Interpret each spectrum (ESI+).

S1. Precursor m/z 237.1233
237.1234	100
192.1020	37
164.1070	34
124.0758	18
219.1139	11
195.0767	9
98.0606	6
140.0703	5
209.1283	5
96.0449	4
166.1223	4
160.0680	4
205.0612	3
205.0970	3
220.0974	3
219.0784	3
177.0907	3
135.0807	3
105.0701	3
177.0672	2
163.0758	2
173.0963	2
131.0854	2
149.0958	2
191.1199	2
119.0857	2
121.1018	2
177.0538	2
Ion formula C12H17N2O3+; adduct and structure open. Retention 222 s.
Peak formulas, by exact mass: 96.0449 C5H6NO+ | 98.0606 C5H8NO+ | 105.0701 C8H9+ | 119.0857 C9H11+ | 121.1018 C9H13+ | 124.0758 C7H10NO+ | 131.0854 C10H11+ | 135.0807 C9H11O+ | 140.0703 C7H10NO2+ (loss of C5H7NO) | 149.0958 C10H13O+ (loss of C2H4N2O2) | 163.0758 C10H11O2+ (loss of C2H6N2O) | 164.1070 C10H14NO+ (loss of C2H3NO2) | 166.1223 C10H16NO+ (loss of C2HNO2) | 177.0907 C11H13O2+ (loss of CH4N2O) | 192.1020 C11H14NO2+ (loss of CH3NO) | 195.0767 C9H11N2O3+ (loss of C3H6) | 205.0970 C11H13N2O2+ (loss of CH4O) | 209.1283 C11H17N2O2+ (loss of CO) | 219.1139 C12H15N2O2+ (loss of H2O) | 220.0974 C12H14NO3+ (loss of NH3) | 237.1234 precursor

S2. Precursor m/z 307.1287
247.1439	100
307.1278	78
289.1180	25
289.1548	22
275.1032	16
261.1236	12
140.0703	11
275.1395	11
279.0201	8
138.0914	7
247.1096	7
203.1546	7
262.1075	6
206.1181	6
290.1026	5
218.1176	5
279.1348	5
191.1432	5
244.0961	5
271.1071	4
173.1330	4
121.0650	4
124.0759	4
Ion formula C15H19N2O5+; adduct and structure open. Retention 222 s.
Peak formulas, by exact mass: 121.0650 C8H9O+ | 124.0759 C7H10NO+ | 138.0914 C8H12NO+ | 140.0703 C7H10NO2+ | 173.1330 C13H17+ | 191.1432 C13H19O+ | 206.1181 C12H16NO2+ | 218.1176 C13H16NO2+ (loss of C2H3NO3) | 244.0961 C14H14NO3+ (loss of CH5NO2) | 261.1236 C14H17N2O3+ (loss of CH2O2) | 262.1075 C14H16NO4+ (loss of CH3NO) | 271.1071 C15H15N2O3+ (loss of 2 H2O) | 275.1032 C14H15N2O4+ (loss of CH4O) | 279.1348 C14H19N2O4+ (loss of CO) | 289.1180 C15H17N2O4+ (loss of H2O) | 290.1026 C15H16NO5+ (loss of NH3) | 307.1278 precursor

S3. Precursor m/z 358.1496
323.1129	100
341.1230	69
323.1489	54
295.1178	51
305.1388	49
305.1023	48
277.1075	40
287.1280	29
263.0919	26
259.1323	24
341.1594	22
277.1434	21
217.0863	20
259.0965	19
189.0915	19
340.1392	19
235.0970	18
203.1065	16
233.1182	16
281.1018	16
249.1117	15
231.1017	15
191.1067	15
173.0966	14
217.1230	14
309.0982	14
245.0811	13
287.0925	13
C16H24NO8+; most likely C16H20O8 as [M+NH4]+. No structure assigned. Retention 236 s.
Peak formulas, by exact mass: 173.0966 C12H13O+ | 189.0915 C12H13O2+ | 191.1067 C12H15O2+ | 203.1065 C13H15O2+ | 217.0863 C13H13O3+ | 217.1230 C14H17O2+ | 231.1017 C14H15O3+ | 233.1182 C14H17O3+ | 235.0970 C13H15O4+ | 245.0811 C14H13O4+ | 249.1117 C14H17O4+ | 259.0965 C15H15O4+ (loss of CH9NO4) | 263.0919 C14H15O5+ (loss of C2H9NO3) | 277.1075 C15H17O5+ (loss of CH7NO3) | 281.1018 C14H17O6+ (loss of C2H7NO2) | 287.0925 C16H15O5+ (loss of H9NO3) | 295.1178 C15H19O6+ (loss of CH5NO2) | 305.1023 C16H17O6+ (loss of 2 H2O + NH3) | 309.0982 C15H17O7+ (loss of CH7NO) | 323.1129 C16H19O7+ (loss of H2O + NH3) | 340.1392 C16H22NO7+ (loss of H2O) | 341.1230 C16H21O8+ (loss of NH3)

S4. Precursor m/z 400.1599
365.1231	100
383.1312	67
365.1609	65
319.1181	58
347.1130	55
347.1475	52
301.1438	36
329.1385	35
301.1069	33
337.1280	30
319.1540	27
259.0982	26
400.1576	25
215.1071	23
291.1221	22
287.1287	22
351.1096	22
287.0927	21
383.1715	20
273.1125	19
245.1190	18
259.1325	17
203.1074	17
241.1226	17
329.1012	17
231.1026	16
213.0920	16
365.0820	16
C18H26NO9+; most likely C18H22O9 as [M+NH4]+. No structure assigned. Retention 232 s.
Peak formulas, by exact mass: 203.1074 C13H15O2+ | 213.0920 C14H13O2+ | 215.1071 C14H15O2+ | 231.1026 C14H15O3+ | 241.1226 C16H17O2+ | 259.1325 C16H19O3+ | 273.1125 C16H17O4+ | 287.0927 C16H15O5+ | 287.1287 C17H19O4+ | 291.1221 C16H19O5+ | 301.1069 C17H17O5+ (loss of CH9NO4) | 319.1181 C17H19O6+ (loss of CH7NO3) | 329.1012 C18H17O6+ (loss of H9NO3) | 337.1280 C17H21O7+ (loss of CH5NO2) | 347.1130 C18H19O7+ (loss of 2 H2O + NH3) | 365.1231 C18H21O8+ (loss of H2O + NH3) | 400.1576 precursor

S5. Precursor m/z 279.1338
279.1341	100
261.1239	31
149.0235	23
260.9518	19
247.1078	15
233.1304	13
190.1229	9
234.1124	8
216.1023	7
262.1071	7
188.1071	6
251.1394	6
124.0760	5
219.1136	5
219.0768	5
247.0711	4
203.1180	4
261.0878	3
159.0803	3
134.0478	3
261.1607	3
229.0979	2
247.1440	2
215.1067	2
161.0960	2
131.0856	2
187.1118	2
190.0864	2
Ion formula C14H19N2O4+; adduct and structure open. Retention 223 s.
Peak formulas, by exact mass: 124.0760 C7H10NO+ | 131.0856 C10H11+ | 149.0235 C8H5O3+ | 159.0803 C11H11O+ | 161.0960 C11H13O+ | 187.1118 C13H15O+ (loss of CH4N2O3) | 188.1071 C12H14NO+ (loss of C2H5NO3) | 190.0864 C11H12NO2+ (loss of C3H7NO2) | 190.1229 C12H16NO+ (loss of C2H3NO3) | 203.1180 C12H15N2O+ (loss of C2H4O3) | 216.1023 C13H14NO2+ (loss of CH5NO2) | 219.0768 C11H11N2O3+ (loss of C3H8O) | 219.1136 C12H15N2O2+ (loss of C2H4O2) | 229.0979 C13H13N2O2+ (loss of CH6O2) | 234.1124 C13H16NO3+ (loss of CH3NO) | 247.1078 C13H15N2O3+ (loss of CH4O) | 251.1394 C13H19N2O3+ (loss of CO) | 261.1239 C14H17N2O3+ (loss of H2O) | 262.1071 C14H16NO4+ (loss of NH3) | 279.1341 precursor

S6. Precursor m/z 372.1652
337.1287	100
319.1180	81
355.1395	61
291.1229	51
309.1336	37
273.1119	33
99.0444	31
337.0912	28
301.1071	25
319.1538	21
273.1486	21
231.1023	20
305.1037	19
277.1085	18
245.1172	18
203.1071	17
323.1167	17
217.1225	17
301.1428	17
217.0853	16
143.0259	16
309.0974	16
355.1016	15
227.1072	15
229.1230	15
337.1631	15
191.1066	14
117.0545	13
C17H26NO8+; most likely C17H22O8 as [M+NH4]+. No structure assigned. Retention 226 s.
Peak formulas, by exact mass: 99.0444 C5H7O2+ | 117.0545 C5H9O3+ | 191.1066 C12H15O2+ | 203.1071 C13H15O2+ | 217.1225 C14H17O2+ | 227.1072 C15H15O2+ | 229.1230 C15H17O2+ | 231.1023 C14H15O3+ | 245.1172 C15H17O3+ | 273.1119 C16H17O4+ (loss of CH9NO4) | 277.1085 C15H17O5+ (loss of C2H9NO3) | 291.1229 C16H19O5+ (loss of CH7NO3) | 301.1071 C17H17O5+ (loss of H9NO3) | 309.0974 C15H17O7+ (loss of C2H9NO) | 309.1336 C16H21O6+ (loss of CH5NO2) | 319.1180 C17H19O6+ (loss of 2 H2O + NH3) | 337.1287 C17H21O7+ (loss of H2O + NH3) | 355.1395 C17H23O8+ (loss of NH3)

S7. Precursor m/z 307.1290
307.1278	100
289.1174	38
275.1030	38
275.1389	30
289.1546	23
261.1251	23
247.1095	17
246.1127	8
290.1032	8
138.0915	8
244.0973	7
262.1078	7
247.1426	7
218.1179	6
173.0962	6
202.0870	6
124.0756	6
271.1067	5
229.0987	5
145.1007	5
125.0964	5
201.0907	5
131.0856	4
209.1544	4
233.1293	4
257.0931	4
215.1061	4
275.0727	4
Ion formula C15H19N2O5+; adduct and structure open. Retention 235 s.
Peak formulas, by exact mass: 124.0756 C7H10NO+ | 125.0964 C8H13O+ | 131.0856 C10H11+ | 138.0915 C8H12NO+ | 145.1007 C11H13+ | 173.0962 C12H13O+ | 201.0907 C13H13O2+ | 202.0870 C12H12NO2+ | 215.1061 C14H15O2+ (loss of CH4N2O3) | 218.1179 C13H16NO2+ (loss of C2H3NO3) | 233.1293 C13H17N2O2+ (loss of C2H2O3) | 244.0973 C14H14NO3+ (loss of CH5NO2) | 246.1127 C14H16NO3+ (loss of CH3NO2) | 257.0931 C14H13N2O3+ (loss of CH6O2) | 262.1078 C14H16NO4+ (loss of CH3NO) | 275.1030 C14H15N2O4+ (loss of CH4O) | 289.1174 C15H17N2O4+ (loss of H2O) | 290.1032 C15H16NO5+ (loss of NH3) | 307.1278 precursor

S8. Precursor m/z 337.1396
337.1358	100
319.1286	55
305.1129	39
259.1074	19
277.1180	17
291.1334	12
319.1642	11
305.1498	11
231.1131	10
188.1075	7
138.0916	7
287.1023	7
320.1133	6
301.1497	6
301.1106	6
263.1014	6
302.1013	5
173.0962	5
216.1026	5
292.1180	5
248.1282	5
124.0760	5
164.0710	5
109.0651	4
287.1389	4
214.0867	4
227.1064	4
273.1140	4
No confident match or formula. Retention 229 s.

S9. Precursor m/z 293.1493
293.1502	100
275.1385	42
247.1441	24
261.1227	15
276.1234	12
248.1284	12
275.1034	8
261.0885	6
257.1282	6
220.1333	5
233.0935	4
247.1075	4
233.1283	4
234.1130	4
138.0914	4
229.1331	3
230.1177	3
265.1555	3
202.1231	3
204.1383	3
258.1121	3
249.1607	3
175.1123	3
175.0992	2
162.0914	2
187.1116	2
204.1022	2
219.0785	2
Ion formula C15H21N2O4+; adduct and structure open. Retention 219 s.
Peak formulas, by exact mass: 138.0914 C8H12NO+ | 162.0914 C10H12NO+ | 175.1123 C12H15O+ | 187.1116 C13H15O+ | 202.1231 C13H16NO+ (loss of C2H5NO3) | 204.1022 C12H14NO2+ (loss of C3H7NO2) | 204.1383 C13H18NO+ (loss of C2H3NO3) | 220.1333 C13H18NO2+ (loss of C2H3NO2) | 229.1331 C14H17N2O+ (loss of CH2O2 + H2O) | 230.1177 C14H16NO2+ (loss of CH5NO2) | 233.1283 C13H17N2O2+ (loss of C2H4O2) | 234.1130 C13H16NO3+ (loss of C2H5NO) | 247.1075 C13H15N2O3+ (loss of C2H6O) | 247.1441 C14H19N2O2+ (loss of CH2O2) | 248.1284 C14H18NO3+ (loss of CH3NO) | 249.1607 C14H21N2O2+ (loss of CO2) | 257.1282 C15H17N2O2+ (loss of 2 H2O) | 258.1121 C15H16NO3+ (loss of H2O + NH3) | 261.1227 C14H17N2O3+ (loss of CH4O) | 265.1555 C14H21N2O3+ (loss of CO) | 275.1385 C15H19N2O3+ (loss of H2O) | 276.1234 C15H18NO4+ (loss of NH3) | 293.1502 precursor

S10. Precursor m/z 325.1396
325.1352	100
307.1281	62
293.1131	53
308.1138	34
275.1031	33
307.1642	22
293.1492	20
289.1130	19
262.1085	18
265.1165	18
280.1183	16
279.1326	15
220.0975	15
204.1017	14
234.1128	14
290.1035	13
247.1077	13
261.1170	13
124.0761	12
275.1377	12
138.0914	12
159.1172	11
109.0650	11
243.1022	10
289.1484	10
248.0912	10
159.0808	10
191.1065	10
Unassigned. Retention 234 s.

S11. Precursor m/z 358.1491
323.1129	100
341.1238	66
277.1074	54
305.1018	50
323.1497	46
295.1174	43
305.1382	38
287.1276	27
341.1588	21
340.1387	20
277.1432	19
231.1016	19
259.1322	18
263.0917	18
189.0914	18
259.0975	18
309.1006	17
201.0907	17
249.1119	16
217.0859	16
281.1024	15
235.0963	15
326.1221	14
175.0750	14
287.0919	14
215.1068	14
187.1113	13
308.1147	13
Ion formula C16H24NO8+; adduct and structure open. Retention 229 s.
Peak formulas, by exact mass: 175.0750 C11H11O2+ | 187.1113 C13H15O+ | 189.0914 C12H13O2+ | 201.0907 C13H13O2+ | 215.1068 C14H15O2+ | 217.0859 C13H13O3+ | 231.1016 C14H15O3+ | 235.0963 C13H15O4+ | 249.1119 C14H17O4+ | 259.0975 C15H15O4+ (loss of CH9NO4) | 263.0917 C14H15O5+ (loss of C2H9NO3) | 277.1074 C15H17O5+ (loss of CH7NO3) | 281.1024 C14H17O6+ (loss of C2H7NO2) | 287.0919 C16H15O5+ (loss of H9NO3) | 295.1174 C15H19O6+ (loss of CH5NO2) | 305.1018 C16H17O6+ (loss of 2 H2O + NH3) | 323.1129 C16H19O7+ (loss of H2O + NH3) | 340.1387 C16H22NO7+ (loss of H2O) | 341.1238 C16H21O8+ (loss of NH3)

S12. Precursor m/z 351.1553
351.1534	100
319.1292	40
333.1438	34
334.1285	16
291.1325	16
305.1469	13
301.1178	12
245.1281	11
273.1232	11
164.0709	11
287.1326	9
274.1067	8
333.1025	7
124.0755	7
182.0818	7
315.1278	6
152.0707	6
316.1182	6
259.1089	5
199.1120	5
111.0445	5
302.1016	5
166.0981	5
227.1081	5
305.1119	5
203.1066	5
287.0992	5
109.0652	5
Ion formula C17H23N2O6+; adduct and structure open. Retention 230 s.
Peak formulas, by exact mass: 109.0652 C7H9O+ | 111.0445 C6H7O2+ | 124.0755 C7H10NO+ | 152.0707 C8H10NO2+ | 164.0709 C9H10NO2+ | 166.0981 C10H14O2+• | 182.0818 C9H12NO3+ | 199.1120 C14H15O+ | 203.1066 C13H15O2+ | 245.1281 C14H17N2O2+ | 259.1089 C14H15N2O3+ (loss of C3H8O3) | 273.1232 C15H17N2O3+ (loss of C2H6O3) | 274.1067 C15H16NO4+ (loss of C2H7NO2) | 301.1178 C16H17N2O4+ (loss of CH6O2) | 302.1016 C16H16NO5+ (loss of CH7NO) | 316.1182 C17H18NO5+ (loss of H2O + NH3) | 319.1292 C16H19N2O5+ (loss of CH4O) | 333.1438 C17H21N2O5+ (loss of H2O) | 334.1285 C17H20NO6+ (loss of NH3) | 351.1534 precursor

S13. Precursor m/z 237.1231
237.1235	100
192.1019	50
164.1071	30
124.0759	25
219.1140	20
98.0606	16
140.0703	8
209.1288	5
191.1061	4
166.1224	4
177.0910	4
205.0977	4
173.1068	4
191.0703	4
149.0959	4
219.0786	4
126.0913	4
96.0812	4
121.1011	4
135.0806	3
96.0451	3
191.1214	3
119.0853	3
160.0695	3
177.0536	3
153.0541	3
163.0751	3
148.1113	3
Ion formula C12H17N2O3+; adduct and structure open. Retention 235 s.
Peak formulas, by exact mass: 96.0451 C5H6NO+ | 96.0812 C6H10N+ | 98.0606 C5H8NO+ | 119.0853 C9H11+ | 121.1011 C9H13+ | 124.0759 C7H10NO+ | 126.0913 C7H12NO+ | 135.0806 C9H11O+ | 140.0703 C7H10NO2+ (loss of C5H7NO) | 148.1113 C10H14N+ (loss of C2H3NO3) | 149.0959 C10H13O+ (loss of C2H4N2O2) | 153.0541 C8H9O3+ (loss of C4H8N2) | 163.0751 C10H11O2+ (loss of C2H6N2O) | 164.1071 C10H14NO+ (loss of C2H3NO2) | 166.1224 C10H16NO+ (loss of C2HNO2) | 173.1068 C11H13N2+ (loss of CH2O2 + H2O) | 177.0910 C11H13O2+ (loss of CH4N2O) | 191.0703 C11H11O3+ (loss of CH6N2) | 192.1019 C11H14NO2+ (loss of CH3NO) | 205.0977 C11H13N2O2+ (loss of CH4O) | 209.1288 C11H17N2O2+ (loss of CO) | 219.1140 C12H15N2O2+ (loss of H2O) | 237.1235 precursor

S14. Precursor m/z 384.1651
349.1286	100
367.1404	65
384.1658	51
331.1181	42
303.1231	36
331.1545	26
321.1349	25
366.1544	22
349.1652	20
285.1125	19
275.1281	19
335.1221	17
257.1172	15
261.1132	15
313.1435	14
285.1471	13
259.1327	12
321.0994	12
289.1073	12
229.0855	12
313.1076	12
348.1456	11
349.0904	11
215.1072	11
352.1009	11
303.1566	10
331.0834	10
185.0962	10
Ion formula C18H26NO8+; adduct and structure open. Retention 229 s.
Peak formulas, by exact mass: 185.0962 C13H13O+ | 215.1072 C14H15O2+ | 257.1172 C16H17O3+ | 259.1327 C16H19O3+ | 261.1132 C15H17O4+ | 275.1281 C16H19O4+ | 285.1125 C17H17O4+ (loss of CH9NO4) | 289.1073 C16H17O5+ (loss of C2H9NO3) | 303.1231 C17H19O5+ (loss of CH7NO3) | 313.1076 C18H17O5+ (loss of H9NO3) | 321.1349 C17H21O6+ (loss of CH5NO2) | 331.1181 C18H19O6+ (loss of 2 H2O + NH3) | 348.1456 C18H22NO6+ (loss of 2 H2O) | 349.1286 C18H21O7+ (loss of H2O + NH3) | 366.1544 C18H24NO7+ (loss of H2O) | 367.1404 C18H23O8+ (loss of NH3) | 384.1658 precursor

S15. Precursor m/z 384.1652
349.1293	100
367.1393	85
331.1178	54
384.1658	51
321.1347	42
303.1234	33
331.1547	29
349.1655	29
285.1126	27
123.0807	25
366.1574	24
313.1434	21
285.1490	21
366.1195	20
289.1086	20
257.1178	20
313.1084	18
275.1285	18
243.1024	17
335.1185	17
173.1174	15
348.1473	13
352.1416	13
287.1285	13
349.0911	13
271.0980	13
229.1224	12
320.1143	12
Ion formula C18H26NO8+; adduct and structure open. Retention 236 s.
Peak formulas, by exact mass: 123.0807 C8H11O+ | 173.1174 C9H17O3+ | 229.1224 C15H17O2+ | 243.1024 C15H15O3+ | 257.1178 C16H17O3+ | 275.1285 C16H19O4+ | 285.1126 C17H17O4+ (loss of CH9NO4) | 287.1285 C17H19O4+ (loss of CH7NO4) | 289.1086 C16H17O5+ (loss of C2H9NO3) | 303.1234 C17H19O5+ (loss of CH7NO3) | 313.1084 C18H17O5+ (loss of H9NO3) | 320.1143 C16H18NO6+ (loss of C2H8O2) | 321.1347 C17H21O6+ (loss of CH5NO2) | 331.1178 C18H19O6+ (loss of 2 H2O + NH3) | 349.1293 C18H21O7+ (loss of H2O + NH3) | 367.1393 C18H23O8+ (loss of NH3) | 384.1658 precursor

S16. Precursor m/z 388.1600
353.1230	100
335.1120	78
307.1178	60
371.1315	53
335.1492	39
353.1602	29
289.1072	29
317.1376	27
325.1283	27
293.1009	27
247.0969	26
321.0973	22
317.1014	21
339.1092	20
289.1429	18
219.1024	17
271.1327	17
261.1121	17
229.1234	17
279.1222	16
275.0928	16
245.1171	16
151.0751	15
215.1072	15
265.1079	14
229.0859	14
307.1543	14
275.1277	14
C17H26NO9+; most likely C17H22O9 as [M+NH4]+. No structure assigned. Retention 230 s.
Peak formulas, by exact mass: 151.0751 C9H11O2+ | 215.1072 C14H15O2+ | 219.1024 C13H15O3+ | 229.0859 C14H13O3+ | 229.1234 C15H17O2+ | 245.1171 C15H17O3+ | 247.0969 C14H15O4+ | 261.1121 C15H17O4+ | 265.1079 C14H17O5+ | 275.0928 C15H15O5+ | 275.1277 C16H19O4+ | 279.1222 C15H19O5+ | 289.1072 C16H17O5+ (loss of CH9NO4) | 307.1178 C16H19O6+ (loss of CH7NO3) | 317.1014 C17H17O6+ (loss of H9NO3) | 321.0973 C16H17O7+ (loss of CH9NO2) | 325.1283 C16H21O7+ (loss of CH5NO2) | 335.1120 C17H19O7+ (loss of 2 H2O + NH3) | 339.1092 C16H19O8+ (loss of CH7NO) | 353.1230 C17H21O8+ (loss of H2O + NH3)

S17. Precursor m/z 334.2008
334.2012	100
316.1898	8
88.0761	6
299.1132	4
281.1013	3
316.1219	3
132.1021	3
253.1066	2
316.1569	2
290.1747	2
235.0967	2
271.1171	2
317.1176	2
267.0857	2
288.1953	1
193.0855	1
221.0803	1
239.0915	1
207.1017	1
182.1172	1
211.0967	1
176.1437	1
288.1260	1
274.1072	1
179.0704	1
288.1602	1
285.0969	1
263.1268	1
Ion formula C19H28NO4+; adduct and structure open. Retention 221 s.
Structure candidates for C19H27NO4 [M+H]+, most likely first: 0.07 Drotebanol, COc1ccc2c(c1OC)C13CCN(C)C(C2)C1(O)CCC(O)C3 | 0.04 Methiosetin, CC(O)C1C(=O)C(=C(O)C2C(C)C=CC3CCCCC32)C(=O)N1C | 0.89 something else
Peak formulas, by exact mass: 88.0761 C4H10NO+ | 132.1021 C6H14NO2+ | 176.1437 C12H18N+ | 179.0704 C10H11O3+ | 182.1172 C10H16NO2+ | 193.0855 C11H13O3+ | 207.1017 C12H15O3+ | 211.0967 C11H15O4+ | 221.0803 C12H13O4+ | 235.0967 C13H15O4+ (loss of C6H13N) | 288.1602 C17H22NO3+ (loss of C2H6O) | 288.1953 C18H26NO2+ (loss of CH2O2) | 290.1747 C17H24NO3+ (loss of C2H4O) | 316.1898 C19H26NO3+ (loss of H2O) | 334.2012 precursor

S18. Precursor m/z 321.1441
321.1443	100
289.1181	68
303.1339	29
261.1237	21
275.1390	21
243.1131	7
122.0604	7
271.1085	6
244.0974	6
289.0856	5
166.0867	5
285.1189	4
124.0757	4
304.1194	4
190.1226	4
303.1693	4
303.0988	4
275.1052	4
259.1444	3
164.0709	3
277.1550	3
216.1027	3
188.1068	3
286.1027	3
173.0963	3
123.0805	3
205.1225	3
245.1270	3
Ion formula C16H21N2O5+; adduct and structure open. Retention 220 s.
Peak formulas, by exact mass: 122.0604 C7H8NO+ | 123.0805 C8H11O+ | 124.0757 C7H10NO+ | 164.0709 C9H10NO2+ | 166.0867 C9H12NO2+ | 173.0963 C12H13O+ | 188.1068 C12H14NO+ | 190.1226 C12H16NO+ | 205.1225 C13H17O2+ | 216.1027 C13H14NO2+ | 243.1131 C14H15N2O2+ (loss of C2H6O3) | 244.0974 C14H14NO3+ (loss of C2H7NO2) | 259.1444 C15H19N2O2+ (loss of CH2O3) | 261.1237 C14H17N2O3+ (loss of C2H4O2) | 271.1085 C15H15N2O3+ (loss of CH6O2) | 275.1390 C15H19N2O3+ (loss of CH2O2) | 277.1550 C15H21N2O3+ (loss of CO2) | 289.1181 C15H17N2O4+ (loss of CH4O) | 303.1339 C16H19N2O4+ (loss of H2O) | 304.1194 C16H18NO5+ (loss of NH3) | 321.1443 precursor

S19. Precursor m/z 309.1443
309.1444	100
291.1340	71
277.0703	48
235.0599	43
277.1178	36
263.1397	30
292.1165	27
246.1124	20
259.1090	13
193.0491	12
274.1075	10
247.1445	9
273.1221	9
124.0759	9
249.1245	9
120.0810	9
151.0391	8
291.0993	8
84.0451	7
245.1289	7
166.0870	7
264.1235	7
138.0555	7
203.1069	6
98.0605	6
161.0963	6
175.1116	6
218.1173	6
Ion formula C15H21N2O5+; adduct and structure open. Retention 219 s.
Peak formulas, by exact mass: 84.0451 C4H6NO+ | 98.0605 C5H8NO+ | 120.0810 C8H10N+ | 124.0759 C7H10NO+ | 138.0555 C7H8NO2+ | 151.0391 C8H7O3+ | 161.0963 C11H13O+ | 166.0870 C9H12NO2+ | 175.1116 C12H15O+ | 193.0491 C10H9O4+ | 203.1069 C13H15O2+ | 218.1173 C13H16NO2+ (loss of C2H5NO3) | 235.0599 C12H11O5+ (loss of C3H10N2) | 245.1289 C14H17N2O2+ (loss of CH2O2 + H2O) | 246.1124 C14H16NO3+ (loss of CH5NO2) | 247.1445 C14H19N2O2+ (loss of CH2O3) | 249.1245 C13H17N2O3+ (loss of C2H4O2) | 259.1090 C14H15N2O3+ (loss of CH6O2) | 263.1397 C14H19N2O3+ (loss of CH2O2) | 264.1235 C14H18NO4+ (loss of CH3NO) | 274.1075 C15H16NO4+ (loss of H2O + NH3) | 277.1178 C14H17N2O4+ (loss of CH4O) | 291.1340 C15H19N2O4+ (loss of H2O) | 309.1444 precursor

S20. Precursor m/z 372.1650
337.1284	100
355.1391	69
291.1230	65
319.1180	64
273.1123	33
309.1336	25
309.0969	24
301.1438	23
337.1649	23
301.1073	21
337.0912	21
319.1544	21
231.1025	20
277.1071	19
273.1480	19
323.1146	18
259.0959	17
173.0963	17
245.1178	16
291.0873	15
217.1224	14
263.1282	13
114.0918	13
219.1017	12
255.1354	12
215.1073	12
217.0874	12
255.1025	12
C17H26NO8+; most likely C17H22O8 as [M+NH4]+. No structure assigned. Retention 233 s.
Peak formulas, by exact mass: 173.0963 C12H13O+ | 215.1073 C14H15O2+ | 217.1224 C14H17O2+ | 219.1017 C13H15O3+ | 231.1025 C14H15O3+ | 245.1178 C15H17O3+ | 255.1025 C16H15O3+ | 259.0959 C15H15O4+ | 263.1282 C15H19O4+ | 273.1123 C16H17O4+ (loss of CH9NO4) | 277.1071 C15H17O5+ (loss of C2H9NO3) | 291.0873 C15H15O6+ (loss of C2H11NO2) | 291.1230 C16H19O5+ (loss of CH7NO3) | 301.1073 C17H17O5+ (loss of H9NO3) | 309.0969 C15H17O7+ (loss of C2H9NO) | 309.1336 C16H21O6+ (loss of CH5NO2) | 319.1180 C17H19O6+ (loss of 2 H2O + NH3) | 337.1284 C17H21O7+ (loss of H2O + NH3) | 355.1391 C17H23O8+ (loss of NH3)

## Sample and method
Source given for the study: environmental samples
Acquired on: Q Exactive
Material: seawater dissolved organic matter
Setting: surface seawater, pier
Method: acidic mobile phase
Dataset: 2D-DOM I
